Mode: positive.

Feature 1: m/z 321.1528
{"mz": [57.0331, 59.0488, 75.0436, 89.0592, 93.0096, 99.0071, 101.0592, 107.0698, 117.0177, 117.0905, 119.0699, 137.0359, 143.0334, 149.0356, 155.0461, 157.0489, 185.0121, 187.0604, 193.0620, 229.0382, 229.1212, 245.1010, 247.0487, 257.1151, 275.1288, 303.1308, 303.1623, 304.1181], "intensity": [11, 49, 11, 100, 84, 17, 16, 28, 17, 23, 11, 85, 43, 4, 7, 35, 7, 6, 10, 7, 4, 23, 8, 7, 6, 12, 4, 6], "ion": ["C3H5O+", "C3H7O+", "C3H7O2+", "C4H9O2+", "", "C4H3O3+", "C5H9O2+", "C4H11O3+", "C4H5O4+", "C6H13O2+", "C5H11O3+", "", "C6H7O4+", "", "", "C7H9O4+", "", "C8H11O5+", "", "", "", "C11H17O6+", "", "", "", "", "", ""]}
Identity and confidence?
Likely formula C14H24O8 ([M+H]+, ion C14H25O8+). It comes off at 5.5 min.

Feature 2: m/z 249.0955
{"mz": [122.0710, 123.1165, 129.0176, 133.0489, 157.0126, 157.0491, 157.1012, 159.1161, 161.0962, 175.0871, 175.1121, 185.0960, 187.1110, 189.0900, 189.1274, 203.1054, 204.1019, 219.9161, 221.1394, 227.1032, 231.1001, 231.1396, 249.0924], "intensity": [2, 3, 8, 10, 3, 100, 3, 3, 4, 5, 4, 2, 3, 6, 2, 8, 3, 2, 5, 3, 4, 3, 15], "ion": ["", "", "C5H5O4+", "C5H9O4+", "", "C7H9O4+", "", "", "", "", "", "", "", "", "", "", "", "", "", "", "", "", ""]}
Best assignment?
Likely formula C10H16O7 ([M+H]+, ion C10H17O7+). It comes off at 5.6 min.

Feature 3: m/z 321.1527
{"mz": [59.0488, 89.0593, 93.0097, 99.0072, 107.0699, 117.0177, 117.0906, 137.0360, 143.0335, 157.0493, 164.0693, 182.0803, 187.0596, 215.1066, 245.1003, 247.1322, 257.1156, 257.1535, 261.1130, 275.0939, 275.1287, 285.1128, 285.1459, 286.1059, 289.1167, 303.0923, 303.1306, 303.1611], "intensity": [54, 100, 5, 23, 47, 25, 30, 6, 69, 12, 7, 5, 8, 5, 8, 5, 10, 5, 5, 5, 11, 6, 6, 7, 7, 5, 31, 7], "ion": ["C3H7O+", "C4H9O2+", "", "C4H3O3+", "C4H11O3+", "C4H5O4+", "C6H13O2+", "", "C6H7O4+", "C7H9O4+", "", "", "C8H11O5+", "", "C11H17O6+", "", "", "", "", "", "", "", "", "", "", "", "", ""]}
What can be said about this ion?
Likely formula C14H24O8 ([M+H]+, ion C14H25O8+). It comes off at 5.7 min.

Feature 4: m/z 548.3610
{"mz": [87.0436, 89.0593, 103.0386, 107.0700, 130.0862, 131.0696, 133.0856, 147.0648, 151.0970, 175.0965, 177.1118, 221.1377, 239.1481], "intensity": [10, 94, 25, 10, 3, 6, 100, 5, 3, 3, 23, 2, 2], "ion": ["C4H7O2+", "C4H9O2+", "C4H7O3+", "C4H11O3+", "", "C6H11O3+", "C6H13O3+", "C6H11O4+", "", "", "C8H17O4+", "", ""]}
Which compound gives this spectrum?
Likely formula C24H50O12 ([M+NH4]+, ion C24H54NO12+). It comes off at 5.9 min.
Candidates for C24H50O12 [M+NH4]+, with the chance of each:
  CCOCCOCCOCCOCCOCCOCCOCCOCCOCCOCCOCCO (in silico) 0.13
  something else 0.87

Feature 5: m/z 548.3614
{"mz": [87.0437, 89.0593, 107.0700, 131.0698, 133.0856, 175.0963, 177.1117, 221.1386], "intensity": [9, 87, 8, 4, 100, 3, 26, 2], "ion": ["C4H7O2+", "C4H9O2+", "C4H11O3+", "", "C6H13O3+", "", "C8H17O4+", ""]}
What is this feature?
Likely formula C24H50O12 ([M+NH4]+, ion C24H54NO12+). Likely class: Organooxygen compounds. It comes off at 5.7 min.
Candidates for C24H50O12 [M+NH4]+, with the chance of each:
  CCOCCOCCOCCOCCOCCOCCOCCOCCOCCOCCOCCO (in silico) 0.13
  something else 0.87

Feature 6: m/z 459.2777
{"mz": [87.0437, 89.0592, 107.0698, 130.0860, 131.0700, 133.0855, 177.1117], "intensity": [6, 100, 9, 2, 3, 76, 11], "ion": ["C4H7O2+", "C4H9O2+ from *CCOCCO", "C4H11O3+ from *OCCOCCO", "", "", "C6H13O3+ from *CCOCCOCCO", "C8H17O4+ from *CCOCCOCCOCCO"]}
Which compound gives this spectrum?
decaethylene glycol, OCCOCCOCCOCCOCCOCCOCCOCCOCCOCCO; C20H42O11, [M+H]+. No standard was run. It comes off at 5.3 min.
Candidates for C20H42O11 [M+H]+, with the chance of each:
  decaethylene glycol, OCCOCCOCCOCCOCCOCCOCCOCCOCCOCCO 0.92
  something else 0.08

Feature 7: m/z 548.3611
{"mz": [87.0436, 89.0593, 103.0385, 107.0699, 130.0861, 131.0700, 133.0855, 147.0648, 151.0963, 175.0962, 177.1116], "intensity": [9, 90, 16, 9, 2, 6, 100, 3, 2, 4, 22], "ion": ["C4H7O2+", "C4H9O2+", "C4H7O3+", "C4H11O3+", "", "C6H11O3+", "C6H13O3+", "", "", "", "C8H17O4+"]}
Best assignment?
Likely formula C24H50O12 ([M+NH4]+, ion C24H54NO12+). Likely class: Organooxygen compounds. It comes off at 5.9 min.
Candidates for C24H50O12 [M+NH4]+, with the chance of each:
  CCOCCOCCOCCOCCOCCOCCOCCOCCOCCOCCOCCO (in silico) 0.13
  something else 0.87

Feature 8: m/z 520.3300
{"mz": [87.0437, 89.0593, 107.0698, 131.0699, 133.0856, 151.0961, 177.1117, 221.1372], "intensity": [7, 88, 8, 4, 100, 2, 22, 2], "ion": ["C4H7O2+", "C4H9O2+ from *CCOCCO", "", "C6H11O3+", "C6H13O3+ from *CCOCCOCCO", "", "C8H17O4+ from *CCOCCOCCOCCO", "C10H21O5+ from *CCOCCOCCOCCOCCO"]}
Which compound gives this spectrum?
Putatively undecaethylene glycol (C22H46O12, [M+NH4]+): OCCOCCOCCOCCOCCOCCOCCOCCOCCOCCOCCO. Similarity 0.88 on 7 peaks. It comes off at 5.8 min.

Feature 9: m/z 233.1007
{"mz": [57.0331, 75.0436, 113.0592, 117.0541, 131.0698, 173.0806, 174.1272, 175.1308, 187.1111, 191.0912], "intensity": [7, 4, 8, 100, 4, 7, 4, 13, 2, 9], "ion": ["C3H5O+", "C3H7O2+", "C6H9O2+", "C5H9O3+", "", "C8H13O4+", "", "", "", "C8H15O5+"]}
Identity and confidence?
Ion formula C10H17O6+; adduct and structure open. It comes off at 5.8 min.

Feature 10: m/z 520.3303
{"mz": [87.0437, 89.0593, 107.0700, 131.0699, 133.0856, 175.0963, 177.1118, 221.1387], "intensity": [8, 92, 9, 4, 100, 2, 23, 2], "ion": ["C4H7O2+", "C4H9O2+ from *CCOCCO", "", "C6H11O3+", "C6H13O3+ from *CCOCCOCCO", "C8H15O4+", "C8H17O4+ from *CCOCCOCCOCCO", "C10H21O5+ from *CCOCCOCCOCCOCCO"]}
Annotation?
Neutral formula C22H46O12 ([M+NH4]+); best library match undecaethylene glycol, SMILES OCCOCCOCCOCCOCCOCCOCCOCCOCCOCCOCCO. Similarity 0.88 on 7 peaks. It comes off at 6.0 min.

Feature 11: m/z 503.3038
{"mz": [87.0436, 89.0592, 107.0698, 130.0858, 131.0698, 133.0855, 177.1116], "intensity": [8, 100, 10, 2, 3, 73, 11], "ion": ["C4H7O2+", "C4H9O2+ from *CCOCCO", "C4H11O3+ from *OCCOCCO", "", "C6H11O3+", "C6H13O3+ from *CCOCCOCCO", "C8H17O4+ from *CCOCCOCCOCCO"]}
Identity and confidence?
Level 2: undecaethylene glycol | C22H46O12 | [M+H]+ | OCCOCCOCCOCCOCCOCCOCCOCCOCCOCCOCCO. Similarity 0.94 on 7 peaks. It comes off at 6.0 min.

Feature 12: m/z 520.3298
{"mz": [87.0436, 89.0592, 107.0698, 130.0857, 131.0700, 133.0855, 151.0961, 175.0963, 177.1116, 221.1377], "intensity": [9, 95, 8, 2, 4, 100, 2, 2, 24, 2], "ion": ["C4H7O2+", "C4H9O2+ from *CCOCCO", "", "", "C6H11O3+", "C6H13O3+ from *CCOCCOCCO", "", "C8H15O4+", "C8H17O4+ from *CCOCCOCCOCCO", "C10H21O5+ from *CCOCCOCCOCCOCCO"]}
Annotation?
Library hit: undecaethylene glycol; C22H46O12; [M+NH4]+; OCCOCCOCCOCCOCCOCCOCCOCCOCCOCCOCCO. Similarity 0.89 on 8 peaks. It comes off at 5.8 min.

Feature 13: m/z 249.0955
{"mz": [58.0652, 105.0179, 122.0714, 123.1168, 129.0176, 133.0492, 157.0491, 159.0799, 161.0962, 175.0745, 175.0876, 175.1113, 177.0915, 185.0450, 185.0963, 189.0909, 189.1262, 203.1051, 204.1021, 207.1020, 221.1172, 221.1394, 227.1038, 231.0770, 231.0965, 232.0969], "intensity": [3, 3, 3, 3, 8, 11, 100, 2, 5, 3, 4, 4, 2, 2, 3, 5, 3, 8, 5, 3, 4, 6, 4, 2, 6, 3], "ion": ["", "", "", "", "C5H5O4+", "C5H9O4+", "C7H9O4+", "", "", "", "", "", "", "", "", "", "", "", "", "", "", "", "", "", "", ""]}
Best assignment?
Likely formula C10H16O7 ([M+H]+, ion C10H17O7+). It comes off at 5.6 min.

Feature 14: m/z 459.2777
{"mz": [87.0436, 89.0592, 107.0698, 130.0860, 131.0699, 133.0855, 177.1116], "intensity": [7, 100, 9, 2, 3, 79, 13], "ion": ["C4H7O2+", "C4H9O2+ from *CCOCCO", "C4H11O3+ from *OCCOCCO", "", "", "C6H13O3+ from *CCOCCOCCO", "C8H17O4+ from *CCOCCOCCOCCO"]}
Which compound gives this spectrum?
decaethylene glycol, OCCOCCOCCOCCOCCOCCOCCOCCOCCOCCO; C20H42O11, [M+H]+. No standard was run. It comes off at 5.3 min.
Candidates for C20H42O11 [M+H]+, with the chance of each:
  decaethylene glycol, OCCOCCOCCOCCOCCOCCOCCOCCOCCOCCO 0.92
  something else 0.08

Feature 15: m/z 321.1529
{"mz": [57.0330, 59.0488, 89.0593, 93.0100, 99.0072, 107.0699, 117.0179, 117.0906, 130.0857, 137.0357, 143.0336, 157.0494, 161.0962, 187.0596, 215.1063, 229.1227, 233.1173, 245.1004, 257.1149, 257.1534, 259.1328, 261.1129, 275.1288, 285.1141, 286.1073, 303.1314, 304.1182], "intensity": [3, 47, 100, 4, 20, 38, 20, 27, 3, 5, 60, 15, 2, 7, 2, 3, 2, 8, 4, 2, 2, 2, 5, 3, 3, 11, 2], "ion": ["", "C3H7O+", "C4H9O2+", "", "C4H3O3+", "C4H11O3+", "C4H5O4+", "C6H13O2+", "", "", "C6H7O4+", "C7H9O4+", "", "C8H11O5+", "", "", "", "C11H17O6+", "", "", "", "", "", "", "", "", ""]}
Which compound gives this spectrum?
Likely formula C14H24O8 ([M+H]+, ion C14H25O8+). It comes off at 5.7 min.

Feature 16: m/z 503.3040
{"mz": [87.0437, 89.0593, 107.0698, 130.0856, 131.0699, 133.0856, 177.1117], "intensity": [9, 100, 10, 2, 4, 81, 11], "ion": ["C4H7O2+", "C4H9O2+ from *CCOCCO", "C4H11O3+ from *OCCOCCO", "", "C6H11O3+", "C6H13O3+ from *CCOCCOCCO", "C8H17O4+ from *CCOCCOCCOCCO"]}
Which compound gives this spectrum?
Neutral formula C22H46O12 ([M+H]+); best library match undecaethylene glycol, SMILES C(O)COCCOCCOCCOCCOCCOCCOCCOCCOCCOCCO. It comes off at 6.0 min.

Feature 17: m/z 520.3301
{"mz": [87.0437, 89.0593, 107.0699, 130.0860, 131.0698, 133.0856, 151.0957, 175.0962, 177.1119], "intensity": [7, 90, 7, 2, 4, 100, 2, 2, 22], "ion": ["C4H7O2+", "C4H9O2+ from *CCOCCO", "", "", "C6H11O3+", "C6H13O3+ from *CCOCCOCCO", "", "C8H15O4+", "C8H17O4+ from *CCOCCOCCOCCO"]}
What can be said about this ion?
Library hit: undecaethylene glycol; C22H46O12; [M+NH4]+; OCCOCCOCCOCCOCCOCCOCCOCCOCCOCCOCCO. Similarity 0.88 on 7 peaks. It comes off at 6.0 min.

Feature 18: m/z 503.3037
{"mz": [87.0436, 89.0592, 107.0698, 130.0860, 131.0699, 133.0855, 177.1116], "intensity": [8, 100, 9, 2, 4, 83, 12], "ion": ["C4H7O2+", "C4H9O2+ from *CCOCCO", "C4H11O3+ from *OCCOCCO", "", "C6H11O3+", "C6H13O3+ from *CCOCCOCCO", "C8H17O4+ from *CCOCCOCCOCCO"]}
What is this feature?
Level 2: undecaethylene glycol | C22H46O12 | [M+H]+ | OCCOCCOCCOCCOCCOCCOCCOCCOCCOCCOCCO. It comes off at 5.8 min.

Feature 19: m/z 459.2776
{"mz": [87.0436, 89.0592, 107.0698, 130.0858, 131.0700, 133.0855, 177.1116], "intensity": [8, 100, 9, 2, 3, 81, 13], "ion": ["C4H7O2+", "C4H9O2+ from *CCOCCO", "C4H11O3+ from *OCCOCCO", "", "", "C6H13O3+ from *CCOCCOCCO", "C8H17O4+ from *CCOCCOCCOCCO"]}
Annotation?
decaethylene glycol, OCCOCCOCCOCCOCCOCCOCCOCCOCCOCCO; C20H42O11, [M+H]+. No standard was run. It comes off at 5.5 min.
Candidates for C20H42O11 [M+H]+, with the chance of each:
  decaethylene glycol, OCCOCCOCCOCCOCCOCCOCCOCCOCCOCCO 0.92
  something else 0.08

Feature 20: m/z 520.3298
{"mz": [87.0437, 89.0593, 107.0698, 131.0700, 133.0855, 151.0956, 175.0960, 177.1117, 221.1377], "intensity": [8, 95, 9, 5, 100, 2, 2, 24, 3], "ion": ["C4H7O2+", "C4H9O2+ from *CCOCCO", "", "C6H11O3+", "C6H13O3+ from *CCOCCOCCO", "", "C8H15O4+", "C8H17O4+ from *CCOCCOCCOCCO", "C10H21O5+ from *CCOCCOCCOCCOCCO"]}
Annotation?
Neutral formula C22H46O12 ([M+NH4]+); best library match undecaethylene glycol, SMILES OCCOCCOCCOCCOCCOCCOCCOCCOCCOCCOCCO. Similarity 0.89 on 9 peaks. It comes off at 5.6 min.

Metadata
Source given for the study: environmental samples
Instrument: LTQ Orbitrap Elite
This injection: material: bulk seawater dissolved organic matter; extract: solid phase extraction, PPL 200 mg
Study: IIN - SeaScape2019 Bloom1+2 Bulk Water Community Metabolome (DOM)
